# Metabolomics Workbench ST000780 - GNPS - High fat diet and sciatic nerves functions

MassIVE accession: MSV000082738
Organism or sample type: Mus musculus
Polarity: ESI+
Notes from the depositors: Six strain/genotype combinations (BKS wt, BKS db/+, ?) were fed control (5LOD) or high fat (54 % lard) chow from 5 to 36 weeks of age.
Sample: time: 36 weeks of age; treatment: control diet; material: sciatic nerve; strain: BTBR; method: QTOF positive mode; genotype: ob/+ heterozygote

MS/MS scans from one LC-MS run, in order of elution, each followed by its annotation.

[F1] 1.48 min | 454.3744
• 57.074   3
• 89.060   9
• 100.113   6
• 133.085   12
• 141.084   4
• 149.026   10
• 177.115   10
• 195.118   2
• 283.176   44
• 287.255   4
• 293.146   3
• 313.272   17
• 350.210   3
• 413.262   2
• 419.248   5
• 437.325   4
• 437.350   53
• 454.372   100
Likely formula C23H48O7 ([M+NH4]+, ion C23H52NO7+).
Assigned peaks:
- 89.060 C4H9O2+
- 133.085 C6H13O3+
- 283.176 C12H27O7+
- 437.350 C23H49O7+
- 454.372 precursor
Chance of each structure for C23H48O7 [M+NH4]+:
- 0.39 CCCCCCCCCCCOCCOCCOCCOCCOCCOCCO
- 0.03 CCCCCCCCCC(C)OCCOCCOCCOCCOCCOCCO (in silico)
- 0.58 other

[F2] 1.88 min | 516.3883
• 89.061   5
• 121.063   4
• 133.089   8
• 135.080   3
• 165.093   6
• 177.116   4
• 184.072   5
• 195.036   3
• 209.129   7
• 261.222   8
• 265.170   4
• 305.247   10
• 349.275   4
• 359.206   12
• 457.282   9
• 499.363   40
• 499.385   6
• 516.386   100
The ion is C28H54NO7+. Class: Benzene and substituted derivatives.
Assigned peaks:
- 135.080 C9H11O+
- 165.093 C10H13O2+
- 261.222 C18H29O+
- 359.206 C18H31O7+
- 499.363 C28H51O7+
- 516.386 precursor

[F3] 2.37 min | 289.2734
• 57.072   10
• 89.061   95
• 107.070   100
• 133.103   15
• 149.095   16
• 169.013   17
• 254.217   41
Likely formula C17H36O3 ([M+H]+, ion C17H37O3+).
Assigned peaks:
- 107.070 C4H11O3+
Chance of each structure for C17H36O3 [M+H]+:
- 0.41 2-(2-tridecoxyethoxy)ethanol, CCCCCCCCCCCCCOCCOCCO
- 0.05 2-[2-(11-methyldodecoxy)ethoxy]ethanol, CC(C)CCCCCCCCCCOCCOCCO
- 0.54 other

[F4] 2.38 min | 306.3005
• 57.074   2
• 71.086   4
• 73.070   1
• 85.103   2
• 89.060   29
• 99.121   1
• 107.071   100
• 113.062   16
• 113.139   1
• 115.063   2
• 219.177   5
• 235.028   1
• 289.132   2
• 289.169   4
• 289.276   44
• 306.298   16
Likely formula C17H36O3 ([M+NH4]+, ion C17H40NO3+).
Assigned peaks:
- 107.071 C4H11O3+
- 289.276 C17H37O3+
- 306.298 precursor
Chance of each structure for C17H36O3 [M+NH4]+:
- 0.44 2-(2-tridecoxyethoxy)ethanol, CCCCCCCCCCCCCOCCOCCO
- 0.03 2-[2-(11-methyldodecoxy)ethoxy]ethanol, CC(C)CCCCCCCCCCOCCOCCO
- 0.53 other

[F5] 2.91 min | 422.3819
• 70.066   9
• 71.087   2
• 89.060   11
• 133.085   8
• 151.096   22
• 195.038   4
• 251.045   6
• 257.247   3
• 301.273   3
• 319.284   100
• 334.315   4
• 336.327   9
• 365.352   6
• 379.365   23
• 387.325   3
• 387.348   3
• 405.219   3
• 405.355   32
Likely formula C23H48O5 ([M+NH4]+, ion C23H52NO5+).
Assigned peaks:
- 151.096 C6H15O4+
- 319.284 C18H39O4+
- 336.327 C22H42NO+
- 405.355 C23H49O5+

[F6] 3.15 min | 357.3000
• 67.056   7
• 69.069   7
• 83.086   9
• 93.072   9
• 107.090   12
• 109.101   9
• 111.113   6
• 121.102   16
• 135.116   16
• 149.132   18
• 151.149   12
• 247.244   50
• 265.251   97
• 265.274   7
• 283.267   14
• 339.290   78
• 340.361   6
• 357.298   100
The ion is C21H41O4+.
Assigned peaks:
- 69.069 C5H9+
- 83.086 C6H11+
- 109.101 C8H13+
- 121.102 C9H13+
- 135.116 C10H15+
- 149.132 C11H17+
- 151.149 C11H19+
- 247.244 C18H31+
- 265.251 C18H33O+
- 339.290 C21H39O3+
- 357.298 precursor

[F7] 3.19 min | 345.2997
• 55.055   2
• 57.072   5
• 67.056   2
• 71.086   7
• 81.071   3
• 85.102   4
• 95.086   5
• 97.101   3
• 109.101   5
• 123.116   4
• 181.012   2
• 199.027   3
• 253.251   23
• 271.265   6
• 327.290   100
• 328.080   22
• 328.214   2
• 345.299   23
The ion is C20H41O4+. Class: Glycerolipids.
Assigned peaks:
- 71.086 C5H11+
- 95.086 C7H11+
- 109.101 C8H13+
- 253.251 C17H33O+
- 271.265 C17H35O2+
- 327.290 C20H39O3+
- 345.299 precursor

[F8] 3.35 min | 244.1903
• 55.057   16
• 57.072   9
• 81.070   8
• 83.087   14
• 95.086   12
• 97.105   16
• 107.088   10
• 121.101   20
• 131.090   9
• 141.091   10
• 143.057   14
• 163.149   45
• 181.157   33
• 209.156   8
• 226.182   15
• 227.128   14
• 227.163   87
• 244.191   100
The ion is C13H26NO3+.
Assigned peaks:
- 81.070 C6H9+
- 83.087 C6H11+
- 95.086 C7H11+
- 121.101 C9H13+
- 141.091 C8H13O2+
- 163.149 C12H19+
- 226.182 C13H24NO2+
- 227.163 C13H23O3+
- 244.191 precursor
Chance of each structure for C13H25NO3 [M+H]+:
- 0.11 13-amino-13-oxotridecanoic acid, NC(=O)CCCCCCCCCCCC(=O)O (in silico)
- 0.89 other

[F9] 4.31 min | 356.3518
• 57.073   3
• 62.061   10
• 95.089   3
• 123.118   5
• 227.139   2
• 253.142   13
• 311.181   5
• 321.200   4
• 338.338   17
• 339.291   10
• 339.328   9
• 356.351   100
[M+H]+ of NAE 20:0, C22H45NO2 (rule-based lipid annotation).
Assigned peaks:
- 62.061 C2H8NO+
- 123.118 C9H15+
- 339.328 C22H43O2+
- 356.351 precursor

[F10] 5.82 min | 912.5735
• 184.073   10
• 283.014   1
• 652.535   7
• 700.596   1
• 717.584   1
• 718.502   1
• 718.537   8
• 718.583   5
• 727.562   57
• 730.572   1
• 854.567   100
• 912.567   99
[M+H]+ of PS 46:10, C52H82NO10P (rule-based lipid annotation). Sum composition; the individual chains are not resolved.
Assigned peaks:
- 854.567 C50H81NO8P+
- 912.567 precursor

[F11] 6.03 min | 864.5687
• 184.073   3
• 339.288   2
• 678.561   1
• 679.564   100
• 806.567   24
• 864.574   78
Fragments are those of a phosphatidylserine. Mass fits PS 42:6, C48H82NO10P, as [M+H]+.
Assigned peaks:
- 806.567 C46H81NO8P+
- 864.574 precursor

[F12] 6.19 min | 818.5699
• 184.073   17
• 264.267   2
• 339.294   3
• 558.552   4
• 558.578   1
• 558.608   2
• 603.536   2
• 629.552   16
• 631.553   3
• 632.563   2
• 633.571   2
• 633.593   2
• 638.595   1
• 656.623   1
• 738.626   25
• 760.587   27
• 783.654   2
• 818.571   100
The ion is best explained as C47H81NO8P+.
Assigned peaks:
- 184.073 C5H15NO4P+
- 264.267 C18H34N+
- 603.536 C39H71O4+
- 629.552 C41H73O4+
- 632.563 C40H74NO4+
- 633.593 C45H77O+
- 818.571 precursor
